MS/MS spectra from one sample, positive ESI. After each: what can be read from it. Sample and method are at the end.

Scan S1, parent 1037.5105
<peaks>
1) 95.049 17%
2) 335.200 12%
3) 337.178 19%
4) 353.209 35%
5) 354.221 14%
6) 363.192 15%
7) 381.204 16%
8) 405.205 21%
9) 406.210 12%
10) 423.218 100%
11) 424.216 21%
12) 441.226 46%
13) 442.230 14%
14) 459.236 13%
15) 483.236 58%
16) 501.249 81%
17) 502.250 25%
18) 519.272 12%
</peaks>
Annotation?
Composition C56H77O18+; not identified further. It comes off at 254 s.
Assigned peaks: 95.049 = C6H7O+ | 335.200 = C23H27O2+ | 337.178 = C22H25O3+ | 353.209 = C23H29O3+ | 381.204 = C24H29O4+ | 405.205 = C26H29O4+ | 423.218 = C26H31O5+ | 424.216 = C33H28+• | 441.226 = C26H33O6+ | 459.236 = C26H35O7+ | 483.236 = C28H35O7+ | 501.249 = C28H37O8+ | 519.272 = C32H39O6+

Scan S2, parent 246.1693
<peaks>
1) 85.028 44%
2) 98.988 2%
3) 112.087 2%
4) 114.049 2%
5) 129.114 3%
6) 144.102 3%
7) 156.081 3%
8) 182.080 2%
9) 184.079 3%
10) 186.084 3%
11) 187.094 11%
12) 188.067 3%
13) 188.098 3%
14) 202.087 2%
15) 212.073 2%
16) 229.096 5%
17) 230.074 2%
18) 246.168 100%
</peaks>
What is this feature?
Composition C12H24NO4+; not identified further. It comes off at 127 s.
Assigned peaks: 85.028 = C4H5O2+ | 144.102 = C7H14NO2+ | 246.168 = precursor

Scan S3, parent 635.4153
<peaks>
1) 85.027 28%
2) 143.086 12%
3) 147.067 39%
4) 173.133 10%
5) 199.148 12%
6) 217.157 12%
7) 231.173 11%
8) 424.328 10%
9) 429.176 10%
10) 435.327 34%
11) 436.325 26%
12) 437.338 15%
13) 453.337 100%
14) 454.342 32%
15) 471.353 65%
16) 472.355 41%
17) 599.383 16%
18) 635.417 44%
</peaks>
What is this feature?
Composition C36H59O9+; not identified further. Likely class: Prenol lipids. It comes off at 257 s.
Assigned peaks: 85.027 = C4H5O2+ | 143.086 = C11H11+ | 173.133 = C13H17+ | 199.148 = C15H19+ | 217.157 = C15H21O+ | 231.173 = C16H23O+ | 437.338 = C30H45O2+ | 453.337 = C30H45O3+ | 472.355 = C30H48O4+• | 635.417 = precursor

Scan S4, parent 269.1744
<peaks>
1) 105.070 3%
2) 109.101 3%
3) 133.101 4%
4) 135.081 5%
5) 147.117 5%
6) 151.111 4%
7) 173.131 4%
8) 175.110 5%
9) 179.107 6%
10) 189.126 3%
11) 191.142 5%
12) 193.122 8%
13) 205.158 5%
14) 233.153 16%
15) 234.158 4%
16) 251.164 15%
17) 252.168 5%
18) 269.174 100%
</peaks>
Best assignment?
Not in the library, but it fragments like 14-Hydroxy-Parthenolide (C=C1C(=O)OC2C1CCC(CO)=CCCC1(C)OC21) offset by +4.0313 = +H4. (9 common, 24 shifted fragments) So [M+H]+ of C15H24O4. The formula is firmer than the structure. It comes off at 151 s.
Assigned peaks: 105.070 = C8H9+ | 109.101 = C8H13+ | 133.101 = C10H13+ | 147.117 = C11H15+ | 151.111 = C10H15O+ | 173.131 = C13H17+ | 189.126 = C13H17O+ | 191.142 = C13H19O+ | 193.122 = C12H17O2+ | 205.158 = C14H21O+ | 233.153 = C15H21O2+ | 251.164 = C15H23O3+ | 269.174 = precursor

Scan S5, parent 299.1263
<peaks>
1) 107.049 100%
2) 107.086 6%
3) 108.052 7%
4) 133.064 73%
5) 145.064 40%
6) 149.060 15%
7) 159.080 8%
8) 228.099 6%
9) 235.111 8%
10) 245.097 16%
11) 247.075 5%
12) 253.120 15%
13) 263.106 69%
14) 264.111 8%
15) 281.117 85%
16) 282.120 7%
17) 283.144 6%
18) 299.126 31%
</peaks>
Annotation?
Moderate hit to Enterolactone, O=C1OCC(Cc2cccc(O)c2)C1Cc1cccc(O)c1; C18H18O4 as [M+H]+. The formula is firmer than the structure. Belongs to Lignans, neolignans and related compounds > Furanoid lignans. It comes off at 243 s.
Assigned peaks: 107.049 = C7H7O+ | 133.064 = C9H9O+ | 145.064 = C10H9O+ | 159.080 = C11H11O+ | 235.111 = C17H15O+ | 245.097 = C18H13O+ | 263.106 = C18H15O2+ | 281.117 = C18H17O3+ | 299.126 = precursor

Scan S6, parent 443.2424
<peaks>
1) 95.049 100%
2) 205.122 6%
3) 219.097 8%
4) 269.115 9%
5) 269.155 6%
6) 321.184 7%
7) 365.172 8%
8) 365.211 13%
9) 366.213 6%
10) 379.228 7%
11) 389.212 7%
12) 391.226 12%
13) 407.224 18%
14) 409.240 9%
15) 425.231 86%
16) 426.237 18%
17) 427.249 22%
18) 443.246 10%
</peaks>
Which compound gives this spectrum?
Composition C26H35O6+; not identified further. It comes off at 250 s.
Assigned peaks: 95.049 = C6H7O+ | 205.122 = C13H17O2+ | 269.115 = C17H17O3+ | 321.184 = C22H25O2+ | 365.211 = C24H29O3+ | 425.231 = C26H33O5+ | 443.246 = precursor

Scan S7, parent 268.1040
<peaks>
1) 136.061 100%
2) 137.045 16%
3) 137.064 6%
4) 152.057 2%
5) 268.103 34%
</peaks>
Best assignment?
[M+H]+ of C10H13N5O4: Adenosine, Nc1ncnc2c1ncn2C1OC(CO)C(O)C1O. Likely class: Purine nucleosides. It comes off at 31 s.
Structure candidates for C10H13N5O4 [M+H]+, most likely first: Adenosine, Nc1ncnc2c1ncn2C1OC(CO)C(O)C1O 0.92 | none of these 0.08
Assigned peaks: 136.061 = C5H6N5+ protonated adenine | 137.045 = C5H5N4O+ | 268.103 = precursor

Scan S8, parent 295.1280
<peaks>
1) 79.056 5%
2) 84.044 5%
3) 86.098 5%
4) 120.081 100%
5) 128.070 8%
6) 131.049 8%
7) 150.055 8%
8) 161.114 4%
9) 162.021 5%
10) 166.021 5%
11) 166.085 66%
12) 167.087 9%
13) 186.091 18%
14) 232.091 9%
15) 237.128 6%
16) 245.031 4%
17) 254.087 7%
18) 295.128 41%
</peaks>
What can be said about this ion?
Formula C14H18N2O5, ion [M+H]+. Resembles Glutamylphenylalanine (NC(CCC(=O)NC(Cc1ccccc1)C(=O)O)C(=O)O) but not peak for peak; possibly an isomer. It comes off at 127 s.
Assigned peaks: 84.044 = C4H6NO+ | 120.081 = C8H10N+ | 131.049 = C9H7O+ | 166.085 = C9H12NO2+ | 186.091 = C12H12NO+ | 295.128 = precursor

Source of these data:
Organism: Homo sapiens
Mass spectrometer: maXis
Study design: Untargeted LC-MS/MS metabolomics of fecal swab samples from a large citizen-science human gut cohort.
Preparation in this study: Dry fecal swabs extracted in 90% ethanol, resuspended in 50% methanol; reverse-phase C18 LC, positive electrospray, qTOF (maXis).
Clinical group: unhealthy (not otherwise specified)
Extract: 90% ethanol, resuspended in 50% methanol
Material: feces
Data set: AmericanGut3K dataset
